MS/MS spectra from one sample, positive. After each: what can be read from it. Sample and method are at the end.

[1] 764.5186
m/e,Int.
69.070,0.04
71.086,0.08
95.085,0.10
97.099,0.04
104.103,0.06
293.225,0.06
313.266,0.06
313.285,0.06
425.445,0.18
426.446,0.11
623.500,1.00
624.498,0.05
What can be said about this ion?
Ion formula C43H75NO8P+; adduct and structure open. Confidence 0.90. tR 1029 s.
Peak assignments: 69.070 C5H9+ | 71.086 C5H11+ | 95.085 C7H11+ | 97.099 C7H13+ | 313.285 C23H37+ | 623.500 C41H67O4+

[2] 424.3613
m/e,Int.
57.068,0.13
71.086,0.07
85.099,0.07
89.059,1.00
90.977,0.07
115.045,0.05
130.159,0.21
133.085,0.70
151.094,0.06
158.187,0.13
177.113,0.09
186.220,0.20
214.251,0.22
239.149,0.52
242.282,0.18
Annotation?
Ion formula C22H50NO6+; adduct and structure open. Likely class: Organooxygen compounds. Confidence 0.98. tR 1034 s.
Peak assignments: 57.068 C4H9+ | 71.086 C5H11+ | 151.094 C6H15O4+ | 186.220 C12H28N+ | 214.251 C14H32N+ | 239.149 C10H23O6+ | 242.282 C16H36N+

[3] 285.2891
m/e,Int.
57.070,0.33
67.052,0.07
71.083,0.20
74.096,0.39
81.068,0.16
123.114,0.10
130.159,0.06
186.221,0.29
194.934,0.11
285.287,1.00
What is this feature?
Likely formula C17H36N2O ([M+H]+, ion C17H37N2O+). Confidence 0.96. tR 1049 s.
Ranked candidates for C17H36N2O [M+H]+: 1-butyl-3-dodecylurea, CCCCCCCCCCCCNC(=O)NCCCC, p=0.19 | other, p=0.81
Peak assignments: 57.070 C4H9+ | 67.052 C5H7+ | 71.083 C5H11+ | 74.096 C4H12N+ | 81.068 C6H9+ | 130.159 C8H20N+ | 186.221 C12H28N+ (C5H9NO lost) | 285.287 precursor

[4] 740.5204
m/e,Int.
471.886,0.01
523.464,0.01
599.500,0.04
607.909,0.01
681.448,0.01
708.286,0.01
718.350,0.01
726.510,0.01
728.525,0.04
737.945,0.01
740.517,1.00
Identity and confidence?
[M+H]+ of PE 36:4, C41H74NO8P (rule-based lipid annotation). tR 1050 s.
Peak assignments: 599.500 C39H67O4+ | 681.448 C38H66O8P+ (C3H9N lost) | 726.510 C40H73NO8P+ (CH2 lost) | 740.517 precursor

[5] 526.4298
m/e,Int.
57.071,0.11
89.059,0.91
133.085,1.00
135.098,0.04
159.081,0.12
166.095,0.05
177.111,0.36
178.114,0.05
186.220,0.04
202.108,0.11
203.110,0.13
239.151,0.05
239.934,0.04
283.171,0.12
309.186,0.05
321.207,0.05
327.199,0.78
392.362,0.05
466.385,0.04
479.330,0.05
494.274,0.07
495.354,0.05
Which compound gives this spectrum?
Likely formula C27H56O8 ([M+NH4]+, ion C27H60NO8+). Confidence 0.95. tR 1059 s.
Ranked candidates for C27H56O8 [M+NH4]+: CCCCCCCCCCCCCOCCOCCOCCOCCOCCOCCOCCO, p=0.19 | CCCCCCCCCCCC(C)OCCOCCOCCOCCOCCOCCOCCO (in silico), p=0.10 | other, p=0.71
Peak assignments: 57.071 C4H9+ | 159.081 C11H11O+ | 186.220 C12H28N+ | 202.108 C9H16NO4+ | 283.171 C12H27O7+ | 327.199 C14H31O8+

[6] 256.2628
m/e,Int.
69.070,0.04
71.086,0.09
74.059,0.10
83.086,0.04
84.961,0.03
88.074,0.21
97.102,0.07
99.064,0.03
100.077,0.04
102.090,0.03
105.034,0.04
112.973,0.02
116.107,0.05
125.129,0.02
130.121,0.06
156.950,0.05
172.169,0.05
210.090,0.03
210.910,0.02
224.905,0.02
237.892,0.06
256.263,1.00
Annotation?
Likely formula C16H33NO ([M+H]+, ion C16H34NO+). Likely class: Fatty Acyls. Confidence 0.96. tR 1075 s.
Ranked candidates for C16H33NO [M+H]+: Palmitamide, CCCCCCCCCCCCCCCC(N)=O, p=0.35 | other, p=0.65
Peak assignments: 69.070 C5H9+ | 71.086 C5H11+ | 74.059 C3H8NO+ | 83.086 C6H11+ | 88.074 C4H10NO+ | 97.102 C7H13+ | 100.077 C5H10NO+ | 102.090 C5H12NO+ | 116.107 C6H14NO+ | 130.121 C7H16NO+ | 172.169 C10H22NO+ (C6H12 lost) | 256.263 precursor

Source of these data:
Organism: Mus musculus
MS platform: 6545 Q-TOF LC/MS
Study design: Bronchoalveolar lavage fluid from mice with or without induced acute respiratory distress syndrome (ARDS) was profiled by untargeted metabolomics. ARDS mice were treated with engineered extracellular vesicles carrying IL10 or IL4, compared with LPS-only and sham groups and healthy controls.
Preparation in this study: BALF extracted with chloroform-methanol-water (1:3:1); LC-MS/MS on Agilent 6545 Q-TOF, Poroshell 120 SB-C18 column (2.1x100 mm, 2.7 um), positive mode.
Treatment: LPS ARDS plus IL10 engineered EVs
Health: ARDS model
Material: bronchoalveolar lavage fluid
Extract: chloroform-methanol-water (1:3:1)
Latitude and longitude as deposited: 40.00 N, 83.02 W
Project: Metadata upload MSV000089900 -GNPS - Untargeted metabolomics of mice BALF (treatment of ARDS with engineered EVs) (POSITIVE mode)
